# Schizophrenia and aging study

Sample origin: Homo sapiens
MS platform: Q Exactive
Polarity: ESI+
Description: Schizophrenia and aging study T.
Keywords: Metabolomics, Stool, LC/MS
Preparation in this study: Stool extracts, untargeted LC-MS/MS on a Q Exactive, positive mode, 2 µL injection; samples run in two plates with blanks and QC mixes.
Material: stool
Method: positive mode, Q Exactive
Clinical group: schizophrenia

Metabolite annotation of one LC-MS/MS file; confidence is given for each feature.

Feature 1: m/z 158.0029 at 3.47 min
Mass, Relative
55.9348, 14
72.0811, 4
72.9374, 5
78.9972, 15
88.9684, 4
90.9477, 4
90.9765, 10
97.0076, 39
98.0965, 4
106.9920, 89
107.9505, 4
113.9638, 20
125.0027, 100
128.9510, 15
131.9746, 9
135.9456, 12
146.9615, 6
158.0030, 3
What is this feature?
Unassigned.

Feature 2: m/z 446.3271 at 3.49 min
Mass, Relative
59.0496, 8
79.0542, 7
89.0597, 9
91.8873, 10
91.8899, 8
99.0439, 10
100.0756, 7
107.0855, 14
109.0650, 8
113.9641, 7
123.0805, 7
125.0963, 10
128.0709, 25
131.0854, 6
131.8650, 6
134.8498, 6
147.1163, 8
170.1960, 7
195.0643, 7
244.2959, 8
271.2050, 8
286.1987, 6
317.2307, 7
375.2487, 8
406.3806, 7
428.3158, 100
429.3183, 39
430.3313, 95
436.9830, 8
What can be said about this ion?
Ion formula C27H44NO4+; adduct and structure open. Confidence 0.99.
Assigned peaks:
428.3158: C27H42NO3+ (H2O lost)
271.2050: C19H27O+
147.1163: C11H15+
131.0854: C10H11+
128.0709: C6H10NO2+
125.0963: C8H13O+
123.0805: C8H11O+
109.0650: C7H9O+
107.0855: C8H11+
100.0756: C5H10NO+
99.0439: C5H7O2+
79.0542: C6H7+
59.0496: C3H7O+

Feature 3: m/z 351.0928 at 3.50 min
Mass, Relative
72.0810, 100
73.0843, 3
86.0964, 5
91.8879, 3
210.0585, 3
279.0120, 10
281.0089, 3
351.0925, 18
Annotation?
Likely formula C17H19ClN2O2S ([M+H]+, ion C17H20ClN2O2S+). Likely class: Benzothiazines. Confidence 0.80.
Candidates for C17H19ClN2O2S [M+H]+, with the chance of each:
CNCCCN1c2cc(Cl)ccc2Sc2cc(OC)c(O)cc21 (0.16)
CNCCCN1c2cc(Cl)ccc2Sc2cc(O)c(OC)cc21 (0.11)
CNCCCN1c2cc(Cl)ccc2S(=O)c2cc(OC)ccc21 (in silico) (0.11)
not listed (0.62)
Assigned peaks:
351.0925: precursor
279.0120: C13H10ClNO2S+•
86.0964: C5H12N+
72.0810: C4H10N+

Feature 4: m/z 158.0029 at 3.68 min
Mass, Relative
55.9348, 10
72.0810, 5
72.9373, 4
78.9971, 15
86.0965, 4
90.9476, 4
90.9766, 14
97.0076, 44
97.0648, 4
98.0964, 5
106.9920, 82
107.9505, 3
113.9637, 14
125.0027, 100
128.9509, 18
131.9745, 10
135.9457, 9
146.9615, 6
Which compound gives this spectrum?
No confident match or formula.

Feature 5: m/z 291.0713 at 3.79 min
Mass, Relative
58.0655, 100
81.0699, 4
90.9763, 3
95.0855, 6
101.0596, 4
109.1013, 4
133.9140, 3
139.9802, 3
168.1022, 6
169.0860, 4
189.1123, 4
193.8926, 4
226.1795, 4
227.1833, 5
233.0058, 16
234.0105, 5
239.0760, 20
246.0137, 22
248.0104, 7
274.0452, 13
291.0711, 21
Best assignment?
Likely formula C15H15ClN2S ([M+H]+, ion C15H16ClN2S+). Likely class: Benzothiazines. Confidence 0.99.
Candidates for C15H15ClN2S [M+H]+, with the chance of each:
3-(2-chloro-10-phenothiazinyl)-1-propanamine, NCCCN1c2ccccc2Sc2ccc(Cl)cc21 (0.46)
not listed (0.54)
Assigned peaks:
291.0711: precursor
274.0452: C15H13ClNS+ (NH3 lost)
246.0137: C13H9ClNS+ (C2H7N lost)
239.0760: C15H13NS+•
233.0058: C12H8ClNS+•
95.0855: C7H11+
58.0655: C3H8N+

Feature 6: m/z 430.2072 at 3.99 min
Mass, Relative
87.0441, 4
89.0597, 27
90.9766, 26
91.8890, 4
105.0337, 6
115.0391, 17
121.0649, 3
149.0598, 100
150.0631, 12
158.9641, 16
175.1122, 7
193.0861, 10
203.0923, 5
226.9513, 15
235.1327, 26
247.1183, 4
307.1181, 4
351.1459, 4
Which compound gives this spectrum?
Likely formula C20H28O9 ([M+NH4]+, ion C20H32NO9+). Confidence 0.97.
Candidates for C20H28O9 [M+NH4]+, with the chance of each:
O=C(CCCC(=O)OCCOCCOC(=O)c1ccccc1)OCCOCCO (in silico) (0.12)
not listed (0.88)
Assigned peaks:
247.1183: C11H19O6+
235.1327: C14H19O3+
203.0923: C9H15O5+
193.0861: C11H13O3+
175.1122: C12H15O+
149.0598: C9H9O2+
115.0391: C5H7O3+
105.0337: C7H5O+
89.0597: C4H9O2+
87.0441: C4H7O2+

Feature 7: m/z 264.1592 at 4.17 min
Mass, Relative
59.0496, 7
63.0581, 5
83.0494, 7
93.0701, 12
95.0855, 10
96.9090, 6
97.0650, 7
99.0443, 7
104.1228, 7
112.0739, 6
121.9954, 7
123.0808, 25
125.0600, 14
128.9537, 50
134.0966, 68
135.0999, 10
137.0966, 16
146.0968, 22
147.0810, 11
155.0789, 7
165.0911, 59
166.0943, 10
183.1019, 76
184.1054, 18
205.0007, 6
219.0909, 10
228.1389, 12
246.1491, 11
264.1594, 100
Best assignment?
Ion formula C15H22NO3+; adduct and structure open. Confidence 0.99.
Assigned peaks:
264.1594: precursor
246.1491: C15H20NO2+ (H2O lost)
228.1389: C15H18NO+ (2 H2O lost)
183.1019: C10H15O3+ (C5H7N lost)
165.0911: C10H13O2+ (C5H9NO lost)
147.0810: C10H11O+
146.0968: C10H12N+
137.0966: C9H13O+
134.0966: C9H12N+
125.0600: C7H9O2+
123.0808: C8H11O+
99.0443: C5H7O2+
97.0650: C6H9O+
95.0855: C7H11+
93.0701: C7H9+
83.0494: C5H7O+
59.0496: C3H7O+

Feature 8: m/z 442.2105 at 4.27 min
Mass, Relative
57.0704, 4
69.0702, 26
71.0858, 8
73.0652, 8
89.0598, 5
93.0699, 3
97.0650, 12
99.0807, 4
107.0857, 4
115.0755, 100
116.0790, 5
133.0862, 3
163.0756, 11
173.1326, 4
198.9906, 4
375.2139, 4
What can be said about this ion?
Likely formula C18H32O9S ([M+NH4]+, ion C18H36NO9S+). Confidence 0.91.
Assigned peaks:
198.9906: C4H7O7S+
173.1326: C13H17+
163.0756: C10H11O2+
115.0755: C6H11O2+
97.0650: C6H9O+
89.0598: C4H9O2+
73.0652: C4H9O+
71.0858: C5H11+
69.0702: C5H9+
57.0704: C4H9+

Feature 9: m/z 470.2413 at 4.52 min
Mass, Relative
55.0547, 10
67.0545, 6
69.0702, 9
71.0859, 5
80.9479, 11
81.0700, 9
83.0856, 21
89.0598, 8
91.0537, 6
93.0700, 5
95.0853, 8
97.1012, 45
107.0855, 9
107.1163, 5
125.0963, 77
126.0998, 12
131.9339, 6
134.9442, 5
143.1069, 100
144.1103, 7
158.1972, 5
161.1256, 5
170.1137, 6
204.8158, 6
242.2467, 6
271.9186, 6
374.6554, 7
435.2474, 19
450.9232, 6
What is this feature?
Likely formula C20H36O9S ([M+NH4]+, ion C20H40NO9S+). Confidence 0.91.
Assigned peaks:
143.1069: C8H15O2+
125.0963: C8H13O+
107.0855: C8H11+
97.1012: C7H13+
95.0853: C7H11+
93.0700: C7H9+
91.0537: C7H7+
89.0598: C4H9O2+
83.0856: C6H11+
81.0700: C6H9+
71.0859: C5H11+
69.0702: C5H9+
67.0545: C5H7+
55.0547: C4H7+

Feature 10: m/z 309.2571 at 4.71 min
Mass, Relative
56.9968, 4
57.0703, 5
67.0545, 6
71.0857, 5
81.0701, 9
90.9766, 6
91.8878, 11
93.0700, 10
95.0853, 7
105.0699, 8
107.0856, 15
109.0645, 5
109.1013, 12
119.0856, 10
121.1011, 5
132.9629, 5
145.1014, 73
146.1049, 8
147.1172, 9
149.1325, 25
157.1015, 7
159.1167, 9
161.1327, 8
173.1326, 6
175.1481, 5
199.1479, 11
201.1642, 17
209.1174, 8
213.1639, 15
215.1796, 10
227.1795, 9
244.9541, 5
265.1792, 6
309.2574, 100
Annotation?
Ion formula C23H33+; adduct and structure open. May be an in-source fragment. Confidence 0.90.
Assigned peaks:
309.2574: precursor
227.1795: C17H23+ (C6H10 lost)
215.1796: C16H23+ (C7H10 lost)
213.1639: C16H21+ (C7H12 lost)
201.1642: C15H21+
199.1479: C15H19+
175.1481: C13H19+
173.1326: C13H17+
161.1327: C12H17+
159.1167: C12H15+
157.1015: C12H13+
149.1325: C11H17+
147.1172: C11H15+
145.1014: C11H13+
121.1011: C9H13+
119.0856: C9H11+
109.1013: C8H13+
107.0856: C8H11+
105.0699: C8H9+
95.0853: C7H11+
93.0700: C7H9+
81.0701: C6H9+
71.0857: C5H11+
67.0545: C5H7+
57.0703: C4H9+

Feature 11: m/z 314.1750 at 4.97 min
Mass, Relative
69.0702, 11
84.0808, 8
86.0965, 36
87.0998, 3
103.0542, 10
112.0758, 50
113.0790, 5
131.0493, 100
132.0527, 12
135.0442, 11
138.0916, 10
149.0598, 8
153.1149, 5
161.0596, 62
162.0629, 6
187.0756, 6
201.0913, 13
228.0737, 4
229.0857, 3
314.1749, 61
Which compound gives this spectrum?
Ion formula C19H24NO3+; adduct and structure open. Confidence 1.00.
Assigned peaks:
314.1749: precursor
201.0913: C13H13O2+
187.0756: C12H11O2+
161.0596: C10H9O2+
149.0598: C9H9O2+
138.0916: C8H12NO+
135.0442: C8H7O2+
131.0493: C9H7O+
112.0758: C6H10NO+
103.0542: C8H7+
86.0965: C5H12N+
84.0808: C5H10N+
69.0702: C5H9+

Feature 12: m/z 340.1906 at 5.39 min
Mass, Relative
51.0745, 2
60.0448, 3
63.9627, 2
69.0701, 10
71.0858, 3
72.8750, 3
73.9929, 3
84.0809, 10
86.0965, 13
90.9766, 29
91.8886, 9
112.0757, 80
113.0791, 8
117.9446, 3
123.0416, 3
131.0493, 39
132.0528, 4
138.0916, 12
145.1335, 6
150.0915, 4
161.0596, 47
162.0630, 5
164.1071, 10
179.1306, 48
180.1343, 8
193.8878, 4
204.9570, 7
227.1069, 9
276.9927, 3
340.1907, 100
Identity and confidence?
Ion formula C21H26NO3+; adduct and structure open. Confidence 0.99.
Assigned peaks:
340.1907: precursor
227.1069: C15H15O2+
179.1306: C11H17NO+•
164.1071: C10H14NO+
161.0596: C10H9O2+
150.0915: C9H12NO+
138.0916: C8H12NO+
131.0493: C9H7O+
112.0757: C6H10NO+
86.0965: C5H12N+
84.0809: C5H10N+
69.0701: C5H9+

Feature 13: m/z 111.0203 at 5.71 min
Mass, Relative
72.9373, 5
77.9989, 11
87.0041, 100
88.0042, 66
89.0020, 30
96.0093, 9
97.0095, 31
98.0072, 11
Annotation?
Not annotated.

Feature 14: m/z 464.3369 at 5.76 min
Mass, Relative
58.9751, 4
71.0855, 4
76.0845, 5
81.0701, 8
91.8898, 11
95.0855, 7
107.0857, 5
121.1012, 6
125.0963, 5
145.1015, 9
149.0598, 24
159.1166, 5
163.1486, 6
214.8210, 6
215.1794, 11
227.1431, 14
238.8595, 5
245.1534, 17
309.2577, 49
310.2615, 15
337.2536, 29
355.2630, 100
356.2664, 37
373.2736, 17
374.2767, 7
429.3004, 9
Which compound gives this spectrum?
Likely formula C27H42O5 ([M+NH4]+, ion C27H46NO5+). Confidence 0.94.
Candidates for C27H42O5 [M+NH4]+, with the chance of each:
CCC(=O)OC1CCC2(C)C(CCC3C2CC(=O)C2(C)C(C(C)CCC(=O)O)CCC32)C1 (in silico) (0.13)
COC(=O)CCC(C)C1CCC2C3CCC4CC(OC(C)=O)CCC4(C)C3CC(=O)C12C (0.11)
not listed (0.76)
Assigned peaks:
429.3004: C27H41O4+ (H2O + NH3 lost)
373.2736: C24H37O3+ (C3H9NO2 lost)
355.2630: C24H35O2+
337.2536: C24H33O+
245.1534: C16H21O2+
227.1431: C16H19O+
215.1794: C16H23+
163.1486: C12H19+
159.1166: C12H15+
149.0598: C9H9O2+
145.1015: C11H13+
125.0963: C8H13O+
121.1012: C9H13+
107.0857: C8H11+
95.0855: C7H11+
81.0701: C6H9+

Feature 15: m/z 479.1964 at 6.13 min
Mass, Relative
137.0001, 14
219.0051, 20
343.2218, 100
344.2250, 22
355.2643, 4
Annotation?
No confident match or formula.

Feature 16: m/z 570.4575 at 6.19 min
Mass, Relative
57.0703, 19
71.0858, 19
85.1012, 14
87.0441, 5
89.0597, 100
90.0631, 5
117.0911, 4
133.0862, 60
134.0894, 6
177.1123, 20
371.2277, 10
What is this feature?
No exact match. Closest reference: Polidocanol, CCCCCCCCCCCCOCCOCCOCCOCCOCCOCCOCCOCCOCCO ([M+NH4]+ 600.4681), shifted by -30.0106 (-CH2O). Formula C29H60O9, [M+NH4]+. The scaffold is a hypothesis.
Assigned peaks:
177.1123: C8H17O4+
133.0862: C6H13O3+
117.0911: C6H13O2+
89.0597: C4H9O2+
87.0441: C4H7O2+
85.1012: C6H13+
71.0858: C5H11+
57.0703: C4H9+

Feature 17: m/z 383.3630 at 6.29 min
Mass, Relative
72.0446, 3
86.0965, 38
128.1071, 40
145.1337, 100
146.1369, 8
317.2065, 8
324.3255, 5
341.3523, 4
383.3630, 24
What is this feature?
Likely formula C23H46N2O2 ([M+H]+, ion C23H47N2O2+). Confidence 0.99.
Candidates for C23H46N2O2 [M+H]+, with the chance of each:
CCCCCCCCCCCCCCCC(=O)NCCCCCNC(C)=O (in silico) (0.19)
not listed (0.81)
Assigned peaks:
383.3630: precursor
324.3255: C21H42NO+ (C2H5NO lost)
145.1337: C7H17N2O+
128.1071: C7H14NO+
86.0965: C5H12N+

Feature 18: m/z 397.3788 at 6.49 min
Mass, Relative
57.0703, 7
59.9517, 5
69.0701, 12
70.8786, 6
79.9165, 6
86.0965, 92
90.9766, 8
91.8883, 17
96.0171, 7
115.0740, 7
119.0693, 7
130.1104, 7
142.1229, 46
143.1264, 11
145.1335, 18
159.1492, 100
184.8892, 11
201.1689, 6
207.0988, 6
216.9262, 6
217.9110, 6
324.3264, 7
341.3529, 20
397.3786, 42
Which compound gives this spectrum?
Likely formula C24H48N2O2 ([M+H]+, ion C24H49N2O2+). Confidence 0.93.
Candidates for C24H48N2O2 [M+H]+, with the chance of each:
CCCCCCCCCCCCCCCC(=O)NCCCCCNC(=O)CC (in silico) (0.13)
not listed (0.87)
Assigned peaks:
397.3786: precursor
341.3529: C21H45N2O+ (C3H4O lost)
324.3264: C21H42NO+ (C3H7NO lost)
159.1492: C8H19N2O+
145.1335: C7H17N2O+
142.1229: C8H16NO+
86.0965: C5H12N+
69.0701: C5H9+
57.0703: C4H9+

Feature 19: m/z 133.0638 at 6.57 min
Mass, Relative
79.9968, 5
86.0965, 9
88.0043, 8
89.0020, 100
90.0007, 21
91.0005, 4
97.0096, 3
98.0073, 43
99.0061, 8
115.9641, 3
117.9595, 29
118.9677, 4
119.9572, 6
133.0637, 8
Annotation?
Unknown.

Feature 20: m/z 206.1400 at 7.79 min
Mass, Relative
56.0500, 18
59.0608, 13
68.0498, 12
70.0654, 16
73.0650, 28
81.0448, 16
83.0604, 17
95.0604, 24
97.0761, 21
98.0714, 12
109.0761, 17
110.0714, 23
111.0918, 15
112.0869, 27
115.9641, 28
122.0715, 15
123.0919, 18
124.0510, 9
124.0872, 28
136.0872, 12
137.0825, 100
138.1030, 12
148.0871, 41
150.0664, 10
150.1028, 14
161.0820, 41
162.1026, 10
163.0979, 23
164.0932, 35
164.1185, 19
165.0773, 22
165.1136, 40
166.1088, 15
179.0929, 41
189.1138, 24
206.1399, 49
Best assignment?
Best ion formula, uncertain: C10H16N5+. Confidence 0.68.
Assigned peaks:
206.1399: precursor
189.1138: C10H13N4+ (NH3 lost)
166.1088: C7H12N5+ (C3H4 lost)
165.1136: C8H13N4+ (C2H3N lost)
164.1185: C9H14N3+ (CH2N2 lost)
164.0932: C7H10N5+ (C3H6 lost)
163.0979: C8H11N4+ (C2H5N lost)
162.1026: C9H12N3+ (CH4N2 lost)
161.0820: C8H9N4+ (C2H7N lost)
150.1028: C8H12N3+ (C2H4N2 lost)
148.0871: C8H10N3+ (C2H6N2 lost)
138.1030: C7H12N3+ (C3H4N2 lost)
137.0825: C6H9N4+ (C4H7N lost)
136.0872: C7H10N3+ (C3H6N2 lost)
124.0872: C6H10N3+ (C4H6N2 lost)
123.0919: C7H11N2+ (C3H5N3 lost)
122.0715: C6H8N3+ (C4H8N2 lost)
112.0869: C5H10N3+ (C5H6N2 lost)
111.0918: C6H11N2+ (C4H5N3 lost)
110.0714: C5H8N3+ (C5H8N2 lost)
109.0761: C6H9N2+ (C4H7N3 lost)
98.0714: C4H8N3+
97.0761: C5H9N2+
95.0604: C5H7N2+
83.0604: C4H7N2+
81.0448: C4H5N2+
70.0654: C4H8N+
68.0498: C4H6N+
59.0608: C2H7N2+
56.0500: C3H6N+

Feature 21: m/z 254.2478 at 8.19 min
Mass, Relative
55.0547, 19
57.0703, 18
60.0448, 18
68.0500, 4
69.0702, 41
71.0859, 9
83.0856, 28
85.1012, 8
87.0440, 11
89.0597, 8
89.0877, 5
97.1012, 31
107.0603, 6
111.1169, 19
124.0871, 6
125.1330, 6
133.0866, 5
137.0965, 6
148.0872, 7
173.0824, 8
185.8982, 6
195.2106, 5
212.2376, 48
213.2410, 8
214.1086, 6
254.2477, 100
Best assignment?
Ion formula C16H32NO+; adduct and structure open. Confidence 1.00.
Candidates, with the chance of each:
N-[(Z)-tetradec-9-enyl]acetamide, CCCCC=CCCCCCCCCNC(C)=O as [M+H]+ (0.17)
N-(3-hydroxytetradecan-2-yl)acetamide, CCCCCCCCCCCC(O)C(C)NC(C)=O as [M+H-H2O]+ (0.11)
not listed (0.72)
Assigned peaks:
254.2477: precursor
212.2376: C14H30N+ (C2H2O lost)
195.2106: C14H27+ (C2H5NO lost)
137.0965: C9H13O+
125.1330: C9H17+
111.1169: C8H15+
97.1012: C7H13+
85.1012: C6H13+
83.0856: C6H11+
71.0859: C5H11+
69.0702: C5H9+
68.0500: C4H6N+
60.0448: C2H6NO+
57.0703: C4H9+
55.0547: C4H7+
